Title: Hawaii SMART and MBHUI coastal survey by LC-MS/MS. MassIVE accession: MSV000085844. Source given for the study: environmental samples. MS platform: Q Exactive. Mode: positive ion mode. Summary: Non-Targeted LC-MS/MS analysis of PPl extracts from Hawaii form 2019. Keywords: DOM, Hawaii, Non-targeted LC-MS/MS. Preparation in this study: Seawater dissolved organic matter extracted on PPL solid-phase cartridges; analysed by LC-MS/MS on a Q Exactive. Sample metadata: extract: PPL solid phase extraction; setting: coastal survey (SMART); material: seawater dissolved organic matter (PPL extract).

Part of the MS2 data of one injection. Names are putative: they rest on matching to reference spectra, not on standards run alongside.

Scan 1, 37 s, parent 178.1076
(84.045, 0.27) [C4H6NO+ loss of C3H10O3],(86.061, 0.19) [C4H8NO+ loss of C3H8O3],(87.045, 0.11) [C4H7O2+ loss of C3H9NO2],(98.061, 0.36) [C5H8NO+ loss of C2H8O3],(99.045, 0.11) [C5H7O2+ loss of C2H9NO2],(100.076, 0.16) [C5H10NO+ loss of C2H6O3],(102.055, 0.20) [C4H8NO2+ loss of C3H8O2],(116.071, 0.09) [C5H10NO2+ loss of C2H6O2],(118.087, 0.47) [C5H12NO2+ loss of C2H4O2],(128.071, 0.14) [C6H10NO2+ loss of CH6O2],(142.087, 0.17) [C7H12NO2+ loss of 2 H2O],(146.081, 0.33) [C6H12NO3+ loss of CH4O],(160.097, 0.92) [C7H14NO3+ loss of H2O],(178.108, 1.00) [precursor]
Call: C7H16NO4+; most likely C7H15NO4 as [M+H]+. No structure assigned. (p = 0.89)

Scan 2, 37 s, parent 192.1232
(86.061, 0.13) [C4H8NO+],(88.076, 0.28) [C4H10NO+],(98.061, 0.48) [C5H8NO+ loss of C3H10O3],(99.045, 0.13) [C5H7O2+ loss of C3H11NO2],(100.076, 0.16) [C5H10NO+ loss of C3H8O3],(102.055, 0.20) [C4H8NO2+ loss of C4H10O2],(112.076, 0.13) [C6H10NO+ loss of C2H8O3],(118.087, 0.46) [C5H12NO2+ loss of C3H6O2],(119.049, 0.33),(132.102, 0.15) [C6H14NO2+ loss of C2H4O2],(142.086, 0.21) [C7H12NO2+ loss of CH6O2],(160.097, 0.63) [C7H14NO3+ loss of CH4O],(174.113, 0.42) [C8H16NO3+ loss of H2O],(192.123, 1.00) [precursor]
Call: C8H18NO4+; most likely C8H17NO4 as [M+H]+. No structure assigned. (p = 0.92)

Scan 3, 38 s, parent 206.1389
(83.050, 0.11) [C5H7O+],(84.045, 0.11) [C4H6NO+],(85.029, 0.09) [C4H5O2+],(88.076, 0.18) [C4H10NO+],(98.060, 0.11) [C5H8NO+],(111.044, 0.14) [C6H7O2+ loss of C3H13NO2],(128.071, 0.25) [C6H10NO2+ loss of C3H10O2],(132.102, 0.11) [C6H14NO2+ loss of C3H6O2],(146.081, 0.10) [C6H12NO3+ loss of C3H8O],(170.081, 0.15),(174.113, 0.22) [C8H16NO3+ loss of CH4O],(188.092, 0.14),(188.128, 0.10) [C9H18NO3+ loss of H2O],(206.139, 1.00) [precursor]
Call: The ion is C9H20NO4+. (p = 1.00)

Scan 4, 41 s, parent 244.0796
(82.945, 0.01),(112.051, 0.01),(124.037, 0.01) [C4H7NNaO2+],(143.032, 0.02) [C4H8NaO4+],(179.981, 0.03),(184.058, 0.06) [C6H11NNaO4+ loss of C2H4O2],(184.134, 0.01),(197.992, 0.02),(203.053, 0.20) [C6H12NaO6+ loss of C2H3N],(208.097, 0.01),(208.133, 0.01),(226.069, 0.15) [C8H13NNaO5+ loss of H2O],(226.179, 0.02),(244.079, 1.00) [precursor]
Call: C8H15NNaO6+; most likely C8H15NO6 as [M+Na]+. No structure assigned. Likely class: Organooxygen compounds. (p = 0.93).
Candidates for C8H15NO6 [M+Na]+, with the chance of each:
  N#CCC(O)C(O)C(O)C(O)C(O)CO (in silico) (0.15)
  N-Acetyl-D-Mannosamine, CC(=O)NC(C=O)C(O)C(O)C(O)CO (0.13)
  N-acetylglucosamine, CC(=O)NC1C(O)OC(CO)C(O)C1O (0.06)
  not listed (0.66)

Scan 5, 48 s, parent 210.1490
(81.034, 0.45) [C5H5O+],(99.045, 0.61) [C5H7O2+],(100.048, 0.03),(117.055, 0.05),(150.091, 0.02),(150.128, 0.03) [C10H16N+ loss of C2H4O2],(161.063, 0.03),(164.070, 0.03),(185.081, 0.07),(192.065, 0.03),(192.101, 0.03),(192.138, 0.02),(197.081, 0.18),(210.149, 1.00) [precursor]
Call: The ion is C12H20NO2+. (p = 0.98)

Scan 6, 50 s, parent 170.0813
(82.066, 0.16) [C5H8N+ loss of C3H4O3],(83.050, 0.37) [C5H7O+ loss of C3H5NO2],(84.045, 0.21),(86.061, 0.10),(100.076, 0.08) [C5H10NO+ loss of C3H2O2],(110.060, 0.39) [C6H8NO+ loss of C2H4O2],(110.097, 0.12),(111.044, 0.61) [C6H7O2+ loss of C2H5NO],(124.076, 0.12),(124.112, 0.11),(128.071, 1.00) [C6H10NO2+ loss of C2H2O],(152.071, 0.24) [C8H10NO2+ loss of H2O],(152.107, 0.18),(170.081, 0.24) [precursor]
Call: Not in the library, but it fragments like 2-Acetamidophenol (CC(=O)Nc1ccccc1O) offset by +18.0106 = +H2O. Ion formula C8H12NO3+. The scaffold is a hypothesis.

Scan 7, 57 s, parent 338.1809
(83.050, 0.08) [C5H7O+],(85.029, 0.13) [C4H5O2+],(88.076, 0.13) [C4H10NO+],(98.060, 0.14) [C5H8NO+],(99.044, 0.07) [C5H7O2+],(100.076, 0.07) [C5H10NO+],(118.087, 0.19) [C5H12NO2+],(128.071, 0.07) [C6H10NO2+],(142.087, 0.10) [C7H12NO2+],(160.097, 1.00) [C7H14NO3+],(171.138, 0.09) [C10H19O2+],(174.112, 0.38) [C8H16NO3+],(320.169, 0.09),(321.108, 0.08)
Call: The ion is C14H28NO8+. (p = 0.99)

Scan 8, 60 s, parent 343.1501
(163.043, 0.03),(251.103, 0.02) [C12H15N2O4+ loss of C3H8O3],(253.119, 0.04) [C12H17N2O4+ loss of C3H6O3],(255.098, 0.07) [C11H15N2O5+ loss of C4H8O2],(282.121, 0.06) [C13H18N2O5+•],(283.129, 0.06) [C13H19N2O5+ loss of C2H4O2],(284.137, 0.02) [C13H20N2O5+•],(297.109, 0.10) [C13H17N2O6+ loss of C2H6O],(297.145, 0.11) [C14H21N2O5+ loss of CH2O2],(310.116, 0.06) [C14H18N2O6+•],(325.103, 0.03),(325.141, 0.03) [C15H21N2O6+ loss of H2O],(328.127, 0.07) [C14H20N2O7+•],(343.151, 1.00) [precursor]
Call: C15H23N2O7+; most likely C15H22N2O7 as [M+H]+. No structure assigned. Likely class: Carboxylic acids and derivatives. (p = 0.97)

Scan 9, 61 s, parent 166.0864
(96.081, 0.01) [C6H10N+ loss of C3H2O2],(103.055, 0.02) [C8H7+ loss of CH5NO2],(106.066, 0.02) [C7H8N+ loss of C2H4O2],(107.073, 0.07) [C7H9N+•],(108.081, 0.10) [C7H10N+ loss of C2H2O2],(120.081, 0.25) [C8H10N+ loss of CH2O2],(124.039, 0.01) [C6H6NO2+ loss of C3H6],(124.076, 0.02) [C7H10NO+ loss of C2H2O],(138.055, 0.02) [C7H8NO2+ loss of C2H4],(138.091, 0.05) [C8H12NO+ loss of CO],(148.039, 0.03),(148.076, 0.09) [C9H10NO+ loss of H2O],(148.112, 0.02),(166.086, 1.00) [precursor]
Call: The ion is C9H12NO2+. (p = 1.00).
Candidates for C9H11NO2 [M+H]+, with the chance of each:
  Phenylalanine, NC(Cc1ccccc1)C(=O)O (0.30)
  not listed (0.70)

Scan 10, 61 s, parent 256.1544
(89.060, 0.01) [C4H9O2+],(91.055, 0.01) [C7H7+],(107.086, 0.14) [C8H11+],(114.055, 0.05) [C5H8NO2+],(125.096, 0.04) [C8H13O+],(132.066, 0.15) [C5H10NO3+],(196.134, 0.01) [C11H18NO2+ loss of C2H4O2],(210.076, 0.01),(215.089, 0.01),(238.072, 0.01),(238.107, 0.01),(238.142, 0.01),(239.149, 0.01),(256.154, 1.00) [precursor]
Call: The ion is C13H22NO4+. (p = 0.98)

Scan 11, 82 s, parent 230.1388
(83.050, 0.08) [C5H7O+],(83.086, 0.16) [C6H11+],(84.045, 0.37) [C4H6NO+],(102.055, 0.73) [C4H8NO2+],(116.071, 0.11) [C5H10NO2+],(130.050, 0.47) [C5H8NO3+],(148.061, 0.34) [C5H10NO4+ loss of C6H10],(162.076, 0.78) [C6H12NO4+ loss of C5H8],(170.081, 0.06) [C8H12NO3+ loss of C3H8O],(170.118, 0.14) [C9H16NO2+ loss of C2H4O2],(184.133, 0.07) [C10H18NO2+ loss of CH2O2],(194.117, 0.06) [C11H16NO2+ loss of 2 H2O],(212.165, 0.10),(230.138, 1.00) [precursor]
Call: C11H20NO4+; most likely C11H19NO4 as [M+H]+. No structure assigned. Likely class: Carboxylic acids and derivatives. (p = 0.98).
Candidates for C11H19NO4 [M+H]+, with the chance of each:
  2-(cyclohexylamino)pentanedioic acid, O=C(O)CCC(NC1CCCCC1)C(=O)O (0.24)
  not listed (0.76)

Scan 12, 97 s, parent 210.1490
(81.034, 0.14) [C5H5O+],(87.045, 0.03) [C4H7O2+],(99.045, 0.21) [C5H7O2+],(103.039, 0.02),(117.055, 0.02),(136.112, 0.02) [C9H14N+ loss of C3H6O2],(150.128, 0.03) [C10H16N+ loss of C2H4O2],(164.070, 0.02),(164.107, 0.02) [C10H14NO+ loss of C2H6O],(192.065, 0.03),(192.101, 0.03),(192.138, 0.03) [C12H18NO+ loss of H2O],(197.081, 0.05),(210.149, 1.00) [precursor]
Call: The ion is C12H20NO2+. (p = 0.98)

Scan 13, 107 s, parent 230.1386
(83.086, 0.17) [C6H11+ from *C1CCCCC1],(84.045, 0.42) [C4H6NO+],(86.097, 0.02),(102.055, 0.28) [C4H8NO2+],(130.050, 0.57) [C5H8NO3+],(130.123, 0.02),(148.061, 0.52) [C5H10NO4+ from *NC(CCC(=O)O)C(=O)O],(167.070, 0.02),(174.112, 0.02),(184.133, 0.05) [C10H18NO2+ loss of CH2O2],(212.092, 0.02),(212.164, 0.05),(213.075, 0.04),(230.138, 1.00) [precursor]
Call: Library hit: O=C(O)CCC(NC1CCCCC1)C(=O)O; C11H19NO4; [M+H]+.

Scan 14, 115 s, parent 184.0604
(106.029, 0.06) [C6H4NO+ loss of C2H6O3],(110.061, 0.04) [C6H8NO+ loss of C2H2O3],(124.076, 0.11),(128.057, 0.03),(135.048, 0.19),(138.091, 0.07),(138.128, 0.07),(142.050, 0.48) [C6H8NO3+ loss of C2H2O],(142.086, 0.06),(166.050, 0.24) [C8H8NO3+ loss of H2O],(166.086, 0.08),(166.123, 0.04),(170.045, 0.53) [C7H8NO4+ loss of CH2],(184.061, 1.00) [precursor]
Call: C8H10NO4+; most likely C8H9NO4 as [M+H]+. No structure assigned. (p = 0.81)

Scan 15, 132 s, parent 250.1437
(86.061, 0.02) [C4H8NO+],(95.050, 0.01) [C6H7O+],(117.070, 0.02) [C9H9+],(129.070, 0.02) [C10H9+],(145.065, 0.03) [C10H9O+],(190.123, 0.06) [C12H16NO+ loss of C2H4O2],(197.081, 0.02),(204.066, 0.02),(204.102, 0.03) [C12H14NO2+ loss of C2H6O],(204.139, 0.02) [C13H18NO+ loss of CH2O2],(232.061, 0.02),(232.096, 0.06),(232.132, 0.04),(250.144, 1.00) [precursor]
Call: The ion is C14H20NO3+. (p = 0.98)

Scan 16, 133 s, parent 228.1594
(93.071, 0.04) [C7H9+],(96.081, 0.02) [C6H10N+],(110.097, 0.02) [C7H12N+],(112.112, 0.26) [C7H14N+],(164.070, 0.02),(168.065, 0.07),(168.101, 0.02),(182.081, 0.06),(192.065, 0.03),(192.138, 0.04) [C12H18NO+ loss of 2 H2O],(210.076, 0.09),(210.111, 0.03),(210.149, 0.20) [C12H20NO2+ loss of H2O],(228.159, 1.00) [precursor]
Call: The ion is C12H22NO3+. (p = 0.92)

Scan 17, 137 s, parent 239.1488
(89.060, 1.00) [C4H9O2+],(107.071, 0.02),(133.086, 0.40) [C6H13O3+],(151.097, 0.03),(177.112, 0.03),(195.123, 0.02),(239.149, 0.11) [precursor]
Call: The ion is C10H23O6+. Likely class: Organooxygen compounds. (p = 1.00)

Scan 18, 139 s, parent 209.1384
(87.045, 0.05) [C4H7O2+],(89.060, 1.00) [C4H9O2+],(91.055, 0.04) [C7H7+],(103.076, 0.07) [C5H11O2+],(107.070, 0.05) [C4H11O3+],(107.086, 0.05) [C8H11+],(121.065, 0.05) [C8H9O+ loss of CH12O4],(133.086, 0.31) [C6H13O3+ loss of C3H8O2],(135.081, 0.04),(149.060, 0.05),(149.096, 0.04),(151.097, 0.11) [C6H15O4+ loss of C3H6O],(163.075, 0.06),(191.119, 0.10)
Call: C9H21O5+; most likely C9H20O5 as [M+H]+. No structure assigned. Likely class: Organooxygen compounds. (p = 0.97)

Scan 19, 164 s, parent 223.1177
(87.045, 0.11) [C4H7O2+],(89.060, 0.10) [C4H9O2+],(91.055, 0.07) [C7H7+],(95.050, 0.05) [C6H7O+],(103.039, 0.29) [C4H7O3+],(103.076, 0.88) [C5H11O2+],(117.055, 1.00) [C5H9O3+],(135.081, 0.06),(149.096, 0.05),(150.124, 0.08),(155.071, 0.05) [C8H11O3+ loss of CH8O3],(177.054, 0.05),(177.090, 0.06),(205.138, 0.06)
Call: C9H19O6+; most likely C9H18O6 as [M+H]+. No structure assigned. (p = 0.95)

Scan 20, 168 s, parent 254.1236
(103.039, 0.10) [C4H7O3+],(117.055, 1.00) [C5H9O3+],(123.081, 0.12) [C8H11O+],(132.066, 0.11),(135.065, 0.03),(179.092, 0.08) [C7H15O5+ loss of C2H5NO2],(237.097, 0.04)
Call: C9H20NO7+; most likely C9H16O7 as [M+NH4]+. No structure assigned. Likely class: Carboxylic acids and derivatives. (p = 0.97)

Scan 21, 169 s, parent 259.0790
(81.034, 1.00) [C5H5O+],(99.044, 0.47) [C5H7O2+],(197.081, 0.75),(259.079, 0.18) [precursor]
Call: C9H16NaO7+; most likely C9H16O7 as [M+Na]+. No structure assigned. Likely class: Carboxylic acids and derivatives. Another ion of the same compound would help confirm this. (p = 0.92)

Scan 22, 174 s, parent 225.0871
(87.045, 0.05) [C4H7O2+],(105.070, 0.02) [C8H9+],(109.065, 0.02) [C7H9O+],(119.086, 0.02) [C9H11+],(133.076, 0.06) [C8H9N2+ loss of C2H4O4],(147.055, 0.02) [C8H7N2O+ loss of C2H6O3],(161.071, 0.22) [C9H9N2O+ loss of CH2O2 + H2O],(165.091, 0.03),(179.082, 0.18) [C9H11N2O2+ loss of CH2O2],(180.089, 0.06) [C9H12N2O2+•],(207.031, 0.02),(207.077, 0.41) [C10H11N2O3+ loss of H2O],(207.115, 0.03),(225.088, 1.00) [precursor]
Call: C10H13N2O4+; most likely C10H12N2O4 as [M+H]+. No structure assigned. (p = 0.90)

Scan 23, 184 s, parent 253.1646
(87.045, 0.04) [C4H7O2+],(89.060, 1.00) [C4H9O2+],(103.076, 0.05) [C5H11O2+],(105.070, 0.03),(107.071, 0.03) [C4H11O3+],(119.086, 0.03),(133.086, 0.38) [C6H13O3+],(147.081, 0.03),(147.102, 0.03) [C7H15O3+],(151.097, 0.05) [C6H15O4+],(177.113, 0.05) [C8H17O4+ loss of C3H8O2],(189.090, 0.04),(195.123, 0.03) [C8H19O5+ loss of C3H6O],(235.059, 0.04)
Call: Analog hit: Tetraethyleneglycol monobutyl ether | CCCCOCCOCCOCCOCCO | [M+H]+ | delta +1.9793 | +O -CH2. Formula C11H24O6, [M+H]+. Treat the relationship as a lead only.

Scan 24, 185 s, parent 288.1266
(112.112, 0.02),(115.058, 0.04),(128.071, 0.05) [C6H10NO2+],(156.102, 0.04),(159.048, 0.08) [C7H11O2S+],(172.042, 0.04),(207.102, 0.02),(228.105, 1.00) [C11H18NO2S+ loss of C2H4O2],(232.063, 0.04) [C9H14NO4S+ loss of C4H8],(235.097, 0.03),(242.121, 0.19) [C12H20NO2S+ loss of CH2O2],(253.107, 0.04),(270.170, 0.02),(288.127, 0.63) [precursor]
Call: Formula C13H21NO4S ([M+H]+), rings plus double bonds: 4. No structure assigned.

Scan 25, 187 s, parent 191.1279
(75.045, 0.52) [C3H7O2+],(79.055, 0.08) [C6H7+],(87.045, 0.12) [C4H7O2+],(91.055, 0.11) [C7H7+],(93.071, 0.07) [C7H9+ loss of C2H10O4],(97.065, 0.97) [C6H9O+ loss of C3H10O3],(105.071, 0.09) [C8H9+ loss of CH10O4],(115.076, 1.00) [C6H11O2+ loss of C3H8O2],(131.086, 0.10),(145.065, 0.13),(145.101, 0.19),(146.060, 0.11),(173.023, 0.40),(173.062, 0.18)
Call: The ion is C9H19O4+. (p = 1.00)

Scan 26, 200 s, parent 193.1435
(99.081, 0.10) [C6H11O+ loss of C3H10O3],(105.070, 0.11) [C8H9+ loss of CH12O4],(117.055, 0.52),(117.091, 1.00) [C6H13O2+ loss of C3H8O2],(119.086, 0.11),(120.053, 0.08),(123.081, 0.07) [C8H11O+ loss of CH10O3],(133.102, 0.10),(135.081, 0.07),(147.080, 0.14),(147.117, 0.06),(151.076, 0.07),(165.091, 0.07),(193.140, 0.10)
Call: C9H21O4+; most likely C9H20O4 as [M+H]+. No structure assigned. (p = 0.96)

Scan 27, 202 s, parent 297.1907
(87.045, 0.05) [C4H7O2+],(89.060, 1.00) [C4H9O2+],(103.076, 0.04) [C5H11O2+],(120.081, 0.04),(133.086, 0.54) [C6H13O3+],(147.102, 0.03),(173.096, 0.03),(177.112, 0.05) [C8H17O4+],(205.085, 0.03),(233.080, 0.04),(239.149, 0.03),(261.110, 0.03),(279.082, 0.04),(297.186, 0.16)
Call: The ion is C13H29O7+. Likely class: Organooxygen compounds. (p = 1.00)

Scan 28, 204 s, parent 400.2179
(87.045, 0.53) [C4H7O2+],(89.060, 0.20) [C4H9O2+],(103.039, 1.00) [C4H7O3+],(147.065, 0.15) [C6H11O4+],(273.113, 0.13),(279.144, 0.18) [C12H23O7+],(301.108, 0.21),(301.144, 0.14),(319.118, 0.26),(329.101, 0.14),(347.113, 0.24),(347.151, 0.18),(365.124, 0.50),(383.136, 0.30)
Call: C16H34NO10+; most likely C16H30O10 as [M+NH4]+. No structure assigned. (p = 0.95)

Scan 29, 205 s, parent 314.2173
(87.045, 0.05) [C4H7O2+],(89.060, 1.00) [C4H9O2+],(103.076, 0.04),(133.086, 0.69) [C6H13O3+],(147.102, 0.07) [C7H15O3+],(151.097, 0.03),(177.112, 0.10),(191.128, 0.04),(195.123, 0.08) [C8H19O5+],(239.149, 0.05) [C10H23O6+ loss of C3H9NO],(296.186, 0.02),(297.191, 0.25) [C13H29O7+ loss of NH3]
Call: C13H32NO7+; most likely C13H28O7 as [M+NH4]+. No structure assigned. (p = 0.99)

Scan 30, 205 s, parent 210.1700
(81.034, 0.09) [C5H5O+],(99.045, 0.13) [C5H7O2+],(105.070, 0.05) [C8H9+],(117.055, 0.29),(117.091, 1.00) [C6H13O2+ loss of C3H11NO2],(150.091, 0.08),(164.070, 0.07),(164.107, 0.13),(166.051, 0.07),(175.133, 0.07) [C9H19O3+ loss of H2O + NH3],(192.065, 0.07),(192.101, 0.22),(192.137, 0.08),(193.144, 0.33) [C9H21O4+ loss of NH3]
Call: C9H24NO4+; most likely C9H20O4 as [M+NH4]+. No structure assigned. Likely class: Organooxygen compounds. (p = 0.93)

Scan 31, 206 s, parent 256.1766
(83.050, 0.24) [C5H7O+],(98.061, 0.07) [C5H8NO+],(107.086, 0.24) [C8H11+],(114.103, 0.24) [C5H12N3+],(115.087, 0.12) [C5H11N2O+],(131.129, 0.43) [C5H15N4+],(132.066, 0.21),(157.109, 0.67) [C6H13N4O+ loss of C5H9NO],(174.135, 1.00) [C6H16N5O+ loss of C5H6O],(213.171, 0.25) [C10H21N4O+ loss of HNCO],(238.107, 0.10),(238.142, 0.07),(239.151, 0.28) [C11H19N4O2+ loss of NH3],(256.178, 0.65) [precursor]
Call: C11H22N5O2+; most likely C11H21N5O2 as [M+H]+. No structure assigned. (p = 0.88).
Candidates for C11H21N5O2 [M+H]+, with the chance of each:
  CC(C)=CC(=O)NC(=N)NCCCCNC(N)=O (in silico) (0.19)
  not listed (0.81)

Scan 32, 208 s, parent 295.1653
(99.045, 0.06) [C5H7O2+],(130.086, 0.03),(136.039, 0.13) [C7H6NO2+],(136.076, 0.04),(147.080, 0.03),(158.082, 0.04) [C7H12NO3+],(190.086, 0.17) [C11H12NO2+],(200.071, 0.18) [C12H10NO2+ loss of C3H13NO2],(218.081, 1.00) [C12H12NO3+ loss of C3H11NO],(231.099, 0.04),(236.092, 0.69) [C12H14NO4+ loss of C3H9N],(277.122, 0.07),(277.154, 0.04),(295.166, 0.53) [precursor]
Call: The ion is C15H23N2O4+. (p = 0.99)

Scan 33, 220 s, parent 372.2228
(89.060, 0.11) [C4H9O2+],(99.045, 1.00) [C5H7O2+],(117.055, 0.11) [C5H9O3+],(133.086, 0.05) [C6H13O3+],(161.081, 0.07) [C7H13O4+],(273.112, 0.03),(291.123, 0.03),(309.133, 0.02),(319.118, 0.05),(337.091, 0.03),(337.129, 0.07),(355.139, 0.03),(372.228, 0.03) [precursor]
Call: C15H34NO9+; most likely C15H30O9 as [M+NH4]+. No structure assigned. Likely class: Carboxylic acids and derivatives. (p = 0.98)
